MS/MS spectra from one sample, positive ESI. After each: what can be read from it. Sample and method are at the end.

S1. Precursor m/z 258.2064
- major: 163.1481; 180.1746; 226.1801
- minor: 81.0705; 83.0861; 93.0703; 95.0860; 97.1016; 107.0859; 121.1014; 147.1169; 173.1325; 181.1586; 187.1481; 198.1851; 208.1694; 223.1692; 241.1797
Ion formula C14H28NO3+; adduct and structure open. (p = 1.00). tR 9.1 min.
Assigned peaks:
m/z 81.0705 C6H9+ (C8H19NO3 lost)
m/z 83.0861 C6H11+ (C8H17NO3 lost)
m/z 93.0703 C7H9+ (C7H19NO3 lost)
m/z 95.0860 C7H11+ (C7H17NO3 lost)
m/z 97.1016 C7H13+ (C7H15NO3 lost)
m/z 107.0859 C8H11+ (C6H17NO3 lost)
m/z 121.1014 C9H13+ (C5H15NO3 lost)
m/z 147.1169 C11H15+ (C3H13NO3 lost)
m/z 163.1481 C12H19+ (C2H9NO3 lost)
m/z 173.1325 C13H17+ (CH11NO3 lost)
m/z 180.1746 C12H22N+ (C2H6O3 lost)
m/z 181.1586 C12H21O+ (C2H7NO2 lost)
m/z 187.1481 C14H19+ (H9NO3 lost)
m/z 198.1851 C12H24NO+ (C2H4O2 lost)
m/z 208.1694 C13H22NO+ (CH6O2 lost)
m/z 223.1692 C14H23O2+ (H2O + NH3 lost)
m/z 226.1801 C13H24NO2+ (CH4O lost)
m/z 241.1797 C14H25O3+ (NH3 lost)

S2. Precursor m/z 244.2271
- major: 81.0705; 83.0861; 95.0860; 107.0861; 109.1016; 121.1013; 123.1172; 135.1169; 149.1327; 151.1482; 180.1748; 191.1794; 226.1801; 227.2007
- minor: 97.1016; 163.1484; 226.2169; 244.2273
Ion formula C14H30NO2+; adduct and structure open. (p = 1.00). tR 9.7 min.
Assigned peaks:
m/z 81.0705 C6H9+ (C8H21NO2 lost)
m/z 83.0861 C6H11+ (C8H19NO2 lost)
m/z 95.0860 C7H11+ (C7H19NO2 lost)
m/z 97.1016 C7H13+ (C7H17NO2 lost)
m/z 107.0861 C8H11+ (C6H19NO2 lost)
m/z 109.1016 C8H13+ (C6H17NO2 lost)
m/z 121.1013 C9H13+ (C5H17NO2 lost)
m/z 123.1172 C9H15+ (C5H15NO2 lost)
m/z 149.1327 C11H17+ (C3H13NO2 lost)
m/z 151.1482 C11H19+ (C3H11NO2 lost)
m/z 163.1484 C12H19+ (C2H11NO2 lost)
m/z 180.1748 C12H22N+ (C2H8O2 lost)
m/z 191.1794 C14H23+ (2 H2O + NH3 lost)
m/z 226.2169 C14H28NO+ (H2O lost)
m/z 227.2007 C14H27O2+ (NH3 lost)
m/z 244.2273 C14H30NO2+ (precursor)

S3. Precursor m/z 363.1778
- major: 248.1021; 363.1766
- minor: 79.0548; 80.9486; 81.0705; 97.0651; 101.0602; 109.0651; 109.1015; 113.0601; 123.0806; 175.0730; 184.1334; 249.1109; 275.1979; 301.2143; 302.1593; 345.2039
Ion formula C18H28NaO6+; adduct and structure open. This ion alone may not settle the call. (p = 0.93). tR 9.3 min.
Assigned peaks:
m/z 79.0548 C6H7+
m/z 81.0705 C6H9+
m/z 97.0651 C6H9O+
m/z 101.0602 C5H9O2+
m/z 109.0651 C7H9O+
m/z 109.1015 C8H13+
m/z 113.0601 C6H9O2+
m/z 123.0806 C8H11O+
m/z 175.0730 C9H12NaO2+ (C9H16O4 lost)
m/z 248.1021 C12H17NaO4+•
m/z 249.1109 C12H18NaO4+ (C6H10O2 lost)
m/z 275.1979 C16H28NaO2+ (C2O4 lost)
m/z 363.1766 C18H28NaO6+ (precursor)

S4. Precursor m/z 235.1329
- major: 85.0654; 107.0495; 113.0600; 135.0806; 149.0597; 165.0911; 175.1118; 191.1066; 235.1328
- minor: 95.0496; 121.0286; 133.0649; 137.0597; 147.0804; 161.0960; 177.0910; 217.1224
Ion formula C14H19O3+; adduct and structure open. (p = 1.00). tR 9.0 min.
Assigned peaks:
m/z 85.0654 C5H9O+ (C9H10O2 lost)
m/z 95.0496 C6H7O+ (C8H12O2 lost)
m/z 107.0495 C7H7O+ (C7H12O2 lost)
m/z 113.0600 C6H9O2+ (C8H10O lost)
m/z 121.0286 C7H5O2+ (C7H14O lost)
m/z 133.0649 C9H9O+ (C5H10O2 lost)
m/z 135.0806 C9H11O+ (C5H8O2 lost)
m/z 137.0597 C8H9O2+ (C6H10O lost)
m/z 147.0804 C10H11O+ (C4H8O2 lost)
m/z 149.0597 C9H9O2+ (C5H10O lost)
m/z 161.0960 C11H13O+ (C3H6O2 lost)
m/z 165.0911 C10H13O2+ (C4H6O lost)
m/z 175.1118 C12H15O+ (C2H4O2 lost)
m/z 177.0910 C11H13O2+ (C3H6O lost)
m/z 191.1066 C12H15O2+ (C2H4O lost)
m/z 217.1224 C14H17O2+ (H2O lost)
m/z 235.1328 C14H19O3+ (precursor)

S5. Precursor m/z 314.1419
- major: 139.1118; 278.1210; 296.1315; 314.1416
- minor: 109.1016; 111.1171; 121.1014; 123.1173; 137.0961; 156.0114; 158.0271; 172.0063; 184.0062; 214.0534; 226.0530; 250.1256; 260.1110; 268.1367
Likely formula C15H23NO4S ([M+H]+, ion C15H24NO4S+). (p = 0.84). tR 9.3 min.
Assigned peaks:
m/z 109.1016 C8H13+
m/z 111.1171 C8H15+
m/z 121.1014 C9H13+ (C6H11NO4S lost)
m/z 123.1173 C9H15+ (C6H9NO4S lost)
m/z 137.0961 C9H13O+ (C6H11NO3S lost)
m/z 139.1118 C9H15O+ (C6H9NO3S lost)
m/z 156.0114 C6H6NO2S+ (C9H18O2 lost)
m/z 158.0271 C6H8NO2S+ (C9H16O2 lost)
m/z 172.0063 C6H6NO3S+ (C9H18O lost)
m/z 184.0062 C7H6NO3S+ (C8H18O lost)
m/z 214.0534 C9H12NO3S+ (C6H12O lost)
m/z 226.0530 C10H12NO3S+ (C5H12O lost)
m/z 260.1110 C15H18NOS+ (3 H2O lost)
m/z 268.1367 C14H22NO2S+ (CH2O2 lost)
m/z 278.1210 C15H20NO2S+ (2 H2O lost)
m/z 296.1315 C15H22NO3S+ (H2O lost)
m/z 314.1416 C15H24NO4S+ (precursor)

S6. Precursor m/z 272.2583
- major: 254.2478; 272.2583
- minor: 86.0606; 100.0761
Likely formula C16H33NO2 ([M+H]+, ion C16H34NO2+). (p = 0.81). tR 9.1 min.
Possible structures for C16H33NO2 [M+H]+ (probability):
CCCCCCCCCCCCN1CCOC(O)C1 (in silico): 11%
none of these: 89%
Assigned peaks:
m/z 86.0606 C4H8NO+ (C12H26O lost)
m/z 100.0761 C5H10NO+ (C11H24O lost)
m/z 254.2478 C16H32NO+ (H2O lost)
m/z 272.2583 C16H34NO2+ (precursor)

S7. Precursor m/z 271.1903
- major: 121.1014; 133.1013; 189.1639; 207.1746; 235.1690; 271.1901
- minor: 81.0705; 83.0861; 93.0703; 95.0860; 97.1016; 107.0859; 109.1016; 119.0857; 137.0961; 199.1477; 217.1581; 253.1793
Ion formula C15H27O4+; adduct and structure open. (p = 1.00). tR 9.4 min.
Assigned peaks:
m/z 81.0705 C6H9+ (C9H18O4 lost)
m/z 83.0861 C6H11+ (C9H16O4 lost)
m/z 93.0703 C7H9+ (C8H18O4 lost)
m/z 95.0860 C7H11+ (C8H16O4 lost)
m/z 97.1016 C7H13+ (C8H14O4 lost)
m/z 107.0859 C8H11+ (C7H16O4 lost)
m/z 109.1016 C8H13+ (C7H14O4 lost)
m/z 119.0857 C9H11+ (C6H16O4 lost)
m/z 121.1014 C9H13+ (C6H14O4 lost)
m/z 133.1013 C10H13+ (C5H14O4 lost)
m/z 137.0961 C9H13O+ (C6H14O3 lost)
m/z 189.1639 C14H21+ (CH6O4 lost)
m/z 199.1477 C15H19+ (H8O4 lost)
m/z 207.1746 C14H23O+ (CH2O2 + H2O lost)
m/z 235.1690 C15H23O2+ (2 H2O lost)
m/z 271.1901 C15H27O4+ (precursor)

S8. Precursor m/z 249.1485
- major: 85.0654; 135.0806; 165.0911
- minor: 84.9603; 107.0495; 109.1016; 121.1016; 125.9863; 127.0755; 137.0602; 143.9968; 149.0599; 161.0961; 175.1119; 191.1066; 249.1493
Ion formula C15H21O3+; adduct and structure open. (p = 1.00). tR 9.7 min.
Assigned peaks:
m/z 85.0654 C5H9O+ (C10H12O2 lost)
m/z 107.0495 C7H7O+ (C8H14O2 lost)
m/z 109.1016 C8H13+ (C7H8O3 lost)
m/z 121.1016 C9H13+ (C6H8O3 lost)
m/z 127.0755 C7H11O2+ (C8H10O lost)
m/z 135.0806 C9H11O+ (C6H10O2 lost)
m/z 137.0602 C8H9O2+ (C7H12O lost)
m/z 149.0599 C9H9O2+ (C6H12O lost)
m/z 161.0961 C11H13O+ (C4H8O2 lost)
m/z 165.0911 C10H13O2+ (C5H8O lost)
m/z 175.1119 C12H15O+ (C3H6O2 lost)
m/z 191.1066 C12H15O2+ (C3H6O lost)
m/z 249.1493 C15H21O3+ (precursor)

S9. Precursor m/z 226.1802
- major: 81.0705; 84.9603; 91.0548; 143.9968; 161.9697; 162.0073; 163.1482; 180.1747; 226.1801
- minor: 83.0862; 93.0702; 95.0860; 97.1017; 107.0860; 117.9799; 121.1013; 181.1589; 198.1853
Ion formula C13H24NO2+; adduct and structure open. (p = 1.00). tR 9.1 min.
Assigned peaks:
m/z 81.0705 C6H9+ (C7H15NO2 lost)
m/z 83.0862 C6H11+ (C7H13NO2 lost)
m/z 91.0548 C7H7+ (C6H17NO2 lost)
m/z 93.0702 C7H9+ (C6H15NO2 lost)
m/z 95.0860 C7H11+ (C6H13NO2 lost)
m/z 97.1017 C7H13+ (C6H11NO2 lost)
m/z 107.0860 C8H11+ (C5H13NO2 lost)
m/z 121.1013 C9H13+ (C4H11NO2 lost)
m/z 163.1482 C12H19+ (CH5NO2 lost)
m/z 180.1747 C12H22N+ (CH2O2 lost)
m/z 181.1589 C12H21O+ (CH3NO lost)
m/z 198.1853 C12H24NO+ (CO lost)
m/z 226.1801 C13H24NO2+ (precursor)

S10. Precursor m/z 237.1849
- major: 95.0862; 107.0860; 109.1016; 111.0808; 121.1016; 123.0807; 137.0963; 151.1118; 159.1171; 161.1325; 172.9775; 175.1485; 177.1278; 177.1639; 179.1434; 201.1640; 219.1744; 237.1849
Ion formula C15H25O2+; adduct and structure open. (p = 1.00). tR 9.2 min.
Assigned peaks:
m/z 95.0862 C7H11+ (C8H14O2 lost)
m/z 107.0860 C8H11+ (C7H14O2 lost)
m/z 109.1016 C8H13+ (C7H12O2 lost)
m/z 111.0808 C7H11O+ (C8H14O lost)
m/z 121.1016 C9H13+ (C6H12O2 lost)
m/z 123.0807 C8H11O+ (C7H14O lost)
m/z 137.0963 C9H13O+ (C6H12O lost)
m/z 151.1118 C10H15O+ (C5H10O lost)
m/z 159.1171 C12H15+ (C3H10O2 lost)
m/z 161.1325 C12H17+ (C3H8O2 lost)
m/z 175.1485 C13H19+ (C2H6O2 lost)
m/z 177.1278 C12H17O+ (C3H8O lost)
m/z 177.1639 C13H21+ (C2H4O2 lost)
m/z 179.1434 C12H19O+ (C3H6O lost)
m/z 201.1640 C15H21+ (2 H2O lost)
m/z 219.1744 C15H23O+ (H2O lost)
m/z 237.1849 C15H25O2+ (precursor)

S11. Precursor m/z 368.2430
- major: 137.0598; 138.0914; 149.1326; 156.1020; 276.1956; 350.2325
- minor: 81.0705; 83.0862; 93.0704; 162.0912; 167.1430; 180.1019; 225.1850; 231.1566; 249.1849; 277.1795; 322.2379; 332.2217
Ion formula C20H34NO5+; adduct and structure open. (p = 1.00). tR 9.5 min.
Assigned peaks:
m/z 81.0705 C6H9+
m/z 83.0862 C6H11+
m/z 93.0704 C7H9+
m/z 137.0598 C8H9O2+
m/z 138.0914 C8H12NO+
m/z 149.1326 C11H17+
m/z 156.1020 C8H14NO2+
m/z 162.0912 C10H12NO+
m/z 167.1430 C11H19O+
m/z 180.1019 C10H14NO2+ (C10H20O3 lost)
m/z 225.1850 C14H25O2+ (C6H9NO3 lost)
m/z 249.1849 C16H25O2+ (C4H9NO3 lost)
m/z 276.1956 C17H26NO2+ (C3H8O3 lost)
m/z 277.1795 C17H25O3+ (C3H9NO2 lost)
m/z 322.2379 C19H32NO3+ (CH2O2 lost)
m/z 350.2325 C20H32NO4+ (H2O lost)

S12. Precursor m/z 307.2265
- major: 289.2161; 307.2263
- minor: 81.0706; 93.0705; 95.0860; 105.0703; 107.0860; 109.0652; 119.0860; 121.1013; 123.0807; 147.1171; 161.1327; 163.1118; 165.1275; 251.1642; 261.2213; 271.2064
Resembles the [M+H]+ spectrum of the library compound (CC1=C(CCC(C)CC(=O)O)C2(C)CCCC(C)(C)C2C(=O)C1, m/z 321.2424); the precursor differs by -CH2. Ion C19H31O3+, neutral C19H30O3. The scaffold is a hypothesis. tR 8.9 min.
Assigned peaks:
m/z 81.0706 C6H9+
m/z 93.0705 C7H9+
m/z 95.0860 C7H11+
m/z 105.0703 C8H9+
m/z 107.0860 C8H11+
m/z 109.0652 C7H9O+ (C12H22O2 lost)
m/z 119.0860 C9H11+ (C10H20O3 lost)
m/z 121.1013 C9H13+ (C10H18O3 lost)
m/z 123.0807 C8H11O+ (C11H20O2 lost)
m/z 147.1171 C11H15+ (C8H16O3 lost)
m/z 161.1327 C12H17+ (C7H14O3 lost)
m/z 163.1118 C11H15O+ (C8H16O2 lost)
m/z 165.1275 C11H17O+ (C8H14O2 lost)
m/z 261.2213 C18H29O+ (CH2O2 lost)
m/z 271.2064 C19H27O+ (2 H2O lost)
m/z 289.2161 C19H29O2+ (H2O lost)
m/z 307.2263 C19H31O3+ (precursor)

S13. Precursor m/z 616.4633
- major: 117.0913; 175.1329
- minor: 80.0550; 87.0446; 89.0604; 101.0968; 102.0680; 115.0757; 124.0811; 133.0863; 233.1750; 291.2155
PPG (10), CC(O)COC(C)COC(C)COC(C)COC(C)COC(C)COC(C)COC(C)COC(C)COC(C)CO or a close isomer (C30H62O11, [M+NH4]+). Likely class: Organooxygen compounds. (p = 0.92). tR 9.0 min.
Possible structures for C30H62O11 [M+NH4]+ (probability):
PPG (10), CC(O)COC(C)COC(C)COC(C)COC(C)COC(C)COC(C)COC(C)COC(C)COC(C)CO: 46%
CC(O)COC(C)COC(C)COC(C)COC(C)COCC(C)OCC(C)OCC(C)OCC(C)OCC(C)O: 10%
none of these: 44%
Assigned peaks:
m/z 87.0446 C4H7O2+
m/z 89.0604 C4H9O2+
m/z 101.0968 C6H13O+
m/z 115.0757 C6H11O2+
m/z 117.0913 C6H13O2+
m/z 133.0863 C6H13O3+
m/z 175.1329 C9H19O3+
m/z 233.1750 C12H25O4+

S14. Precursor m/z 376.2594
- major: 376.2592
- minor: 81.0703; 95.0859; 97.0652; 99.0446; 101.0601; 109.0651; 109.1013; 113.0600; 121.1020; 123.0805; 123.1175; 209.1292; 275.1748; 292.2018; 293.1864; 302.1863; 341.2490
Likely formula C21H33N3O3 ([M+H]+, ion C21H34N3O3+). (p = 0.79). tR 9.6 min.
Possible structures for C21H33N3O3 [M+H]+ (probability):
CC(C)(C)C(=O)Nc1cc(NC(=O)C(C)(C)C)cc(NC(=O)C(C)(C)C)c1: 20%
none of these: 80%
Assigned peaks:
m/z 81.0703 C6H9+
m/z 95.0859 C7H11+
m/z 97.0652 C6H9O+
m/z 99.0446 C5H7O2+
m/z 101.0601 C5H9O2+
m/z 109.0651 C7H9O+
m/z 109.1013 C8H13+
m/z 113.0600 C6H9O2+
m/z 121.1020 C9H13+
m/z 123.0805 C8H11O+
m/z 123.1175 C9H15+
m/z 209.1292 C11H17N2O2+ (C10H17NO lost)
m/z 292.2018 C16H26N3O2+ (C5H8O lost)
m/z 293.1864 C16H25N2O3+ (C5H9N lost)
m/z 302.1863 C17H24N3O2+ (C4H10O lost)
m/z 376.2592 C21H34N3O3+ (precursor)

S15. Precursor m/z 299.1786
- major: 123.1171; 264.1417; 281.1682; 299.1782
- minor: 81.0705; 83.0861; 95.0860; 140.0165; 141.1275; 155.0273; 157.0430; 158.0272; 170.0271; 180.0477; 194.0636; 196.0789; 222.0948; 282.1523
Ion formula C15H27N2O2S+; adduct and structure open. (p = 0.94). tR 9.5 min.
Assigned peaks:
m/z 81.0705 C6H9+
m/z 83.0861 C6H11+
m/z 95.0860 C7H11+
m/z 123.1171 C9H15+ (C6H12N2O2S lost)
m/z 140.0165 C6H6NOS+ (C9H21NO lost)
m/z 141.1275 C9H17O+ (C6H10N2OS lost)
m/z 155.0273 C6H7N2OS+ (C9H20O lost)
m/z 157.0430 C6H9N2OS+ (C9H18O lost)
m/z 158.0272 C6H8NO2S+ (C9H19N lost)
m/z 170.0271 C7H8NO2S+ (C8H19N lost)
m/z 196.0789 C10H14NOS+ (C5H13NO lost)
m/z 222.0948 C12H16NOS+ (C3H11NO lost)
m/z 264.1417 C15H22NOS+ (H2O + NH3 lost)
m/z 281.1682 C15H25N2OS+ (H2O lost)
m/z 282.1523 C15H24NO2S+ (NH3 lost)
m/z 299.1782 C15H27N2O2S+ (precursor)

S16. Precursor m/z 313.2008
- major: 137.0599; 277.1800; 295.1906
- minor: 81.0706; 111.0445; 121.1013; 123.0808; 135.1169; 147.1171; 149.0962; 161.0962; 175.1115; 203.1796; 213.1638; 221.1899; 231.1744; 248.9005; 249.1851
Ion formula C17H29O5+; adduct and structure open. (p = 0.99). tR 8.9 min.
Assigned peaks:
m/z 81.0706 C6H9+
m/z 111.0445 C6H7O2+
m/z 121.1013 C9H13+ (C8H16O5 lost)
m/z 123.0808 C8H11O+ (C9H18O4 lost)
m/z 135.1169 C10H15+ (C7H14O5 lost)
m/z 137.0599 C8H9O2+ (C9H20O3 lost)
m/z 147.1171 C11H15+ (C6H14O5 lost)
m/z 149.0962 C10H13O+ (C7H16O4 lost)
m/z 161.0962 C11H13O+ (C6H16O4 lost)
m/z 203.1796 C15H23+ (C2H6O5 lost)
m/z 213.1638 C16H21+ (CH8O5 lost)
m/z 221.1899 C15H25O+ (C2H4O4 lost)
m/z 231.1744 C16H23O+ (CH6O4 lost)
m/z 249.1851 C16H25O2+ (CH2O2 + H2O lost)
m/z 277.1800 C17H25O3+ (2 H2O lost)
m/z 295.1906 C17H27O4+ (H2O lost)

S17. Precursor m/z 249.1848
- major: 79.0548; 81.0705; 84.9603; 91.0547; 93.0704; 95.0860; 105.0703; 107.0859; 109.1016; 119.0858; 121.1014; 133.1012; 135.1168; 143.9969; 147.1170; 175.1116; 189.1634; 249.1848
Ion formula C16H25O2+; adduct and structure open. (p = 1.00). tR 9.5 min.
Assigned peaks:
m/z 79.0548 C6H7+ (C10H18O2 lost)
m/z 81.0705 C6H9+ (C10H16O2 lost)
m/z 91.0547 C7H7+ (C9H18O2 lost)
m/z 93.0704 C7H9+ (C9H16O2 lost)
m/z 95.0860 C7H11+ (C9H14O2 lost)
m/z 105.0703 C8H9+ (C8H16O2 lost)
m/z 107.0859 C8H11+ (C8H14O2 lost)
m/z 109.1016 C8H13+ (C8H12O2 lost)
m/z 119.0858 C9H11+ (C7H14O2 lost)
m/z 121.1014 C9H13+ (C7H12O2 lost)
m/z 133.1012 C10H13+ (C6H12O2 lost)
m/z 135.1168 C10H15+ (C6H10O2 lost)
m/z 147.1170 C11H15+ (C5H10O2 lost)
m/z 175.1116 C12H15O+ (C4H10O lost)
m/z 189.1634 C14H21+ (C2H4O2 lost)
m/z 249.1848 C16H25O2+ (precursor)

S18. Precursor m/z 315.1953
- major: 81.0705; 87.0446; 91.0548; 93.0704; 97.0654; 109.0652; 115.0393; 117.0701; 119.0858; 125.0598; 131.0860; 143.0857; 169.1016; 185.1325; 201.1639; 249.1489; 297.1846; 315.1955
Ion formula C20H27O3+; adduct and structure open. (p = 1.00). tR 9.4 min.
Assigned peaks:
m/z 81.0705 C6H9+
m/z 87.0446 C4H7O2+
m/z 91.0548 C7H7+
m/z 93.0704 C7H9+
m/z 97.0654 C6H9O+
m/z 109.0652 C7H9O+
m/z 115.0393 C5H7O3+
m/z 117.0701 C9H9+ (C11H18O3 lost)
m/z 119.0858 C9H11+ (C11H16O3 lost)
m/z 125.0598 C7H9O2+ (C13H18O lost)
m/z 131.0860 C10H11+ (C10H16O3 lost)
m/z 143.0857 C11H11+ (C9H16O3 lost)
m/z 169.1016 C13H13+ (C7H14O3 lost)
m/z 185.1325 C14H17+ (C6H10O3 lost)
m/z 201.1639 C15H21+ (C5H6O3 lost)
m/z 249.1489 C15H21O3+ (C5H6 lost)
m/z 315.1955 C20H27O3+ (precursor)

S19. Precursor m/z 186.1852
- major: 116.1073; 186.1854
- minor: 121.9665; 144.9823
Likely formula C11H23NO ([M+H]+, ion C11H24NO+). (p = 0.98). tR 9.6 min.
Possible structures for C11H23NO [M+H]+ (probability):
4-methyl-N-(2-methylbutyl)pentanamide, CCC(C)CNC(=O)CCC(C)C: 18%
CCC(C)CNC(=O)C(C)C(C)C (in silico): 7%
N-[(2S)-2-methylbutyl]hexanamide, CCCCCC(=O)NCC(C)CC: 3%
none of these: 72%
Assigned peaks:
m/z 116.1073 C6H14NO+ (C5H10 lost)
m/z 186.1854 C11H24NO+ (precursor)

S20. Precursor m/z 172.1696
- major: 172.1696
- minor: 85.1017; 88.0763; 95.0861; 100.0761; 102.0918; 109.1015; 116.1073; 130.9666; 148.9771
Likely formula C10H21NO ([M+H]+, ion C10H22NO+). (p = 0.99). tR 9.1 min.
Possible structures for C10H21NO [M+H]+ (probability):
Decanamide, CCCCCCCCCC(N)=O: 12%
N,N-Dimethyloctanamide, CCCCCCCC(=O)N(C)C: 7%
none of these: 81%
Assigned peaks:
m/z 85.1017 C6H13+ (C4H9NO lost)
m/z 88.0763 C4H10NO+ (C6H12 lost)
m/z 95.0861 C7H11+ (C3H11NO lost)
m/z 100.0761 C5H10NO+ (C5H12 lost)
m/z 102.0918 C5H12NO+ (C5H10 lost)
m/z 109.1015 C8H13+ (C2H9NO lost)
m/z 116.1073 C6H14NO+ (C4H8 lost)
m/z 172.1696 C10H22NO+ (precursor)

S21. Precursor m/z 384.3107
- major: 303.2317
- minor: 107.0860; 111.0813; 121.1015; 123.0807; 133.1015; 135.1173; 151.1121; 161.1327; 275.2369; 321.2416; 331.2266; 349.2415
Likely formula C22H38O4 ([M+NH4]+, ion C22H42NO4+). (p = 0.93). tR 9.6 min.
Assigned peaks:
m/z 107.0860 C8H11+
m/z 111.0813 C7H11O+
m/z 121.1015 C9H13+
m/z 123.0807 C8H11O+
m/z 133.1015 C10H13+
m/z 135.1173 C10H15+
m/z 151.1121 C10H15O+
m/z 161.1327 C12H17+
m/z 275.2369 C19H31O+ (C3H11NO3 lost)
m/z 303.2317 C20H31O2+ (C2H11NO2 lost)

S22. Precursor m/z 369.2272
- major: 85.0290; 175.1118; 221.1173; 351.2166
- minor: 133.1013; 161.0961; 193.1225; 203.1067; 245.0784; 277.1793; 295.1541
Ion formula C20H33O6+; adduct and structure open. (p = 0.98). tR 9.0 min.
Assigned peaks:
m/z 85.0290 C4H5O2+
m/z 133.1013 C10H13+
m/z 161.0961 C11H13O+
m/z 175.1118 C12H15O+ (C8H18O5 lost)
m/z 193.1225 C12H17O2+ (C8H16O4 lost)
m/z 221.1173 C13H17O3+ (C7H16O3 lost)
m/z 295.1541 C16H23O5+ (C4H10O lost)
m/z 351.2166 C20H31O5+ (H2O lost)

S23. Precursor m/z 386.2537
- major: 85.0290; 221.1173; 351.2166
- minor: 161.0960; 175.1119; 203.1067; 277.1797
Likely formula C20H32O6 ([M+NH4]+, ion C20H36NO6+). (p = 0.95). tR 9.0 min.
Assigned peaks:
m/z 85.0290 C4H5O2+
m/z 161.0960 C11H13O+
m/z 175.1119 C12H15O+
m/z 203.1067 C13H15O2+ (C7H21NO4 lost)
m/z 277.1797 C17H25O3+ (C3H11NO3 lost)
m/z 351.2166 C20H31O5+ (H2O + NH3 lost)

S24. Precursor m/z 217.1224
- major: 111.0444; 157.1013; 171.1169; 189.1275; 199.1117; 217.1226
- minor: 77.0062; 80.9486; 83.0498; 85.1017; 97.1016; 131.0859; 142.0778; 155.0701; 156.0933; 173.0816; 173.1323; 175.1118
Ion formula C14H17O2+; adduct and structure open. (p = 1.00). tR 8.9 min.
Assigned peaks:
m/z 83.0498 C5H7O+ (C9H10O lost)
m/z 85.1017 C6H13+ (C8H4O2 lost)
m/z 97.1016 C7H13+ (C7H4O2 lost)
m/z 111.0444 C6H7O2+ (C8H10 lost)
m/z 131.0859 C10H11+ (C4H6O2 lost)
m/z 156.0933 C12H12+•
m/z 157.1013 C12H13+ (C2H4O2 lost)
m/z 171.1169 C13H15+ (CH2O2 lost)
m/z 173.1323 C13H17+ (CO2 lost)
m/z 175.1118 C12H15O+ (C2H2O lost)
m/z 189.1275 C13H17O+ (CO lost)
m/z 199.1117 C14H15O+ (H2O lost)
m/z 217.1226 C14H17O2+ (precursor)

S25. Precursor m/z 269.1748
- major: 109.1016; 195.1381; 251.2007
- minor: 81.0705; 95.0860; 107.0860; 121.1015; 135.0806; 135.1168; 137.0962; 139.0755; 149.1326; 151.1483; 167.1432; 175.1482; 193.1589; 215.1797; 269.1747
Ion formula C15H25O4+; adduct and structure open. (p = 0.99). tR 9.8 min.
Assigned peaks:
m/z 81.0705 C6H9+ (C9H16O4 lost)
m/z 95.0860 C7H11+ (C8H14O4 lost)
m/z 107.0860 C8H11+ (C7H14O4 lost)
m/z 109.1016 C8H13+ (C7H12O4 lost)
m/z 121.1015 C9H13+ (C6H12O4 lost)
m/z 135.0806 C9H11O+ (C6H14O3 lost)
m/z 135.1168 C10H15+ (C5H10O4 lost)
m/z 137.0962 C9H13O+ (C6H12O3 lost)
m/z 139.0755 C8H11O2+ (C7H14O2 lost)
m/z 149.1326 C11H17+ (C4H8O4 lost)
m/z 151.1483 C11H19+ (C4H6O4 lost)
m/z 167.1432 C11H19O+ (C4H6O3 lost)
m/z 175.1482 C13H19+ (C2H6O4 lost)
m/z 193.1589 C13H21O+ (C2H4O3 lost)
m/z 195.1381 C12H19O2+ (C3H6O2 lost)
m/z 269.1747 C15H25O4+ (precursor)

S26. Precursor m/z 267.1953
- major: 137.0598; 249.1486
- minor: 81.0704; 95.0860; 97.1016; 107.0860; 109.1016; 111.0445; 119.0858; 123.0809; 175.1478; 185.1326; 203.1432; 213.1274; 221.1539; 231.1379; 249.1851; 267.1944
Ion formula C16H27O3+; adduct and structure open. (p = 0.99). tR 9.3 min.
Assigned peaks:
m/z 81.0704 C6H9+ (C10H18O3 lost)
m/z 95.0860 C7H11+ (C9H16O3 lost)
m/z 97.1016 C7H13+ (C9H14O3 lost)
m/z 107.0860 C8H11+ (C8H16O3 lost)
m/z 109.1016 C8H13+ (C8H14O3 lost)
m/z 111.0445 C6H7O2+ (C10H20O lost)
m/z 119.0858 C9H11+ (C7H16O3 lost)
m/z 123.0809 C8H11O+ (C8H16O2 lost)
m/z 137.0598 C8H9O2+ (C8H18O lost)
m/z 175.1478 C13H19+ (C3H8O3 lost)
m/z 185.1326 C14H17+ (C2H10O3 lost)
m/z 203.1432 C14H19O+ (C2H8O2 lost)
m/z 221.1539 C14H21O2+ (C2H6O lost)
m/z 249.1851 C16H25O2+ (H2O lost)
m/z 267.1944 C16H27O3+ (precursor)

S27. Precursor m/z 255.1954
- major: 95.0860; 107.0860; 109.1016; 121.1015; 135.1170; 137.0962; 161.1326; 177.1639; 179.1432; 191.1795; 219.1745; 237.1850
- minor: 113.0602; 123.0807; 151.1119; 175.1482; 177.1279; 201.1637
Ion formula C15H27O3+; adduct and structure open. (p = 1.00). tR 9.2 min.
Assigned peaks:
m/z 95.0860 C7H11+ (C8H16O3 lost)
m/z 107.0860 C8H11+ (C7H16O3 lost)
m/z 109.1016 C8H13+ (C7H14O3 lost)
m/z 113.0602 C6H9O2+ (C9H18O lost)
m/z 121.1015 C9H13+ (C6H14O3 lost)
m/z 123.0807 C8H11O+ (C7H16O2 lost)
m/z 135.1170 C10H15+ (C5H12O3 lost)
m/z 137.0962 C9H13O+ (C6H14O2 lost)
m/z 151.1119 C10H15O+ (C5H12O2 lost)
m/z 161.1326 C12H17+ (C3H10O3 lost)
m/z 175.1482 C13H19+ (C2H8O3 lost)
m/z 177.1279 C12H17O+ (C3H10O2 lost)
m/z 177.1639 C13H21+ (C2H6O3 lost)
m/z 179.1432 C12H19O+ (C3H8O2 lost)
m/z 191.1795 C14H23+ (CH2O2 + H2O lost)
m/z 201.1637 C15H21+ (3 H2O lost)
m/z 219.1745 C15H23O+ (2 H2O lost)
m/z 237.1850 C15H25O2+ (H2O lost)

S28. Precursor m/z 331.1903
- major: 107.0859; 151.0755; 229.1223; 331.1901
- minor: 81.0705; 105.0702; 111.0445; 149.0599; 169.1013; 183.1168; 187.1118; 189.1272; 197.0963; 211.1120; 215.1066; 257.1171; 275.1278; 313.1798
Ion formula C20H27O4+; adduct and structure open. (p = 1.00). tR 9.0 min.
Assigned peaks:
m/z 81.0705 C6H9+
m/z 105.0702 C8H9+
m/z 107.0859 C8H11+
m/z 111.0445 C6H7O2+
m/z 149.0599 C9H9O2+ (C11H18O2 lost)
m/z 151.0755 C9H11O2+ (C11H16O2 lost)
m/z 169.1013 C13H13+ (C7H14O4 lost)
m/z 183.1168 C14H15+ (C6H12O4 lost)
m/z 187.1118 C13H15O+ (C7H12O3 lost)
m/z 189.1272 C13H17O+ (C7H10O3 lost)
m/z 197.0963 C14H13O+ (C6H14O3 lost)
m/z 211.1120 C15H15O+ (C5H12O3 lost)
m/z 215.1066 C14H15O2+ (C6H12O2 lost)
m/z 229.1223 C15H17O2+ (C5H10O2 lost)
m/z 257.1171 C16H17O3+ (C4H10O lost)
m/z 275.1278 C16H19O4+ (C4H8 lost)
m/z 313.1798 C20H25O3+ (H2O lost)
m/z 331.1901 C20H27O4+ (precursor)

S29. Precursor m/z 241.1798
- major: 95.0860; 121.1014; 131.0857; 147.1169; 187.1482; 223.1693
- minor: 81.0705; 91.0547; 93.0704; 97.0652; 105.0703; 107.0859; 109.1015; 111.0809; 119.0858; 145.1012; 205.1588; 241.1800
Likely formula C14H24O3 ([M+H]+, ion C14H25O3+). (p = 0.80). tR 9.1 min.
Assigned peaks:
m/z 81.0705 C6H9+ (C8H16O3 lost)
m/z 91.0547 C7H7+ (C7H18O3 lost)
m/z 93.0704 C7H9+ (C7H16O3 lost)
m/z 95.0860 C7H11+ (C7H14O3 lost)
m/z 97.0652 C6H9O+ (C8H16O2 lost)
m/z 105.0703 C8H9+ (C6H16O3 lost)
m/z 107.0859 C8H11+ (C6H14O3 lost)
m/z 109.1015 C8H13+ (C6H12O3 lost)
m/z 111.0809 C7H11O+ (C7H14O2 lost)
m/z 119.0858 C9H11+ (C5H14O3 lost)
m/z 121.1014 C9H13+ (C5H12O3 lost)
m/z 131.0857 C10H11+ (C4H14O3 lost)
m/z 145.1012 C11H13+ (C3H12O3 lost)
m/z 147.1169 C11H15+ (C3H10O3 lost)
m/z 187.1482 C14H19+ (3 H2O lost)
m/z 205.1588 C14H21O+ (2 H2O lost)
m/z 223.1693 C14H23O2+ (H2O lost)
m/z 241.1800 C14H25O3+ (precursor)

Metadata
Sample origin: Pseudo-nitzschia pungens
Mass spectrometer: Q Exactive
Preparation in this study: Cells extracted with 20% MeOH; supernatants enriched and desalted by PPL solid phase extraction. Q Exactive, top5 DDA MS/MS, positive mode.
This injection: material: cell extract; extract: 20% methanol; method: Q Exactive, positive mode, top5 DDA
Project: Pseudonitzschia Cell Extracts 191228
Tags: Pseudo-Nitzschia, Metabolomics, GNPS
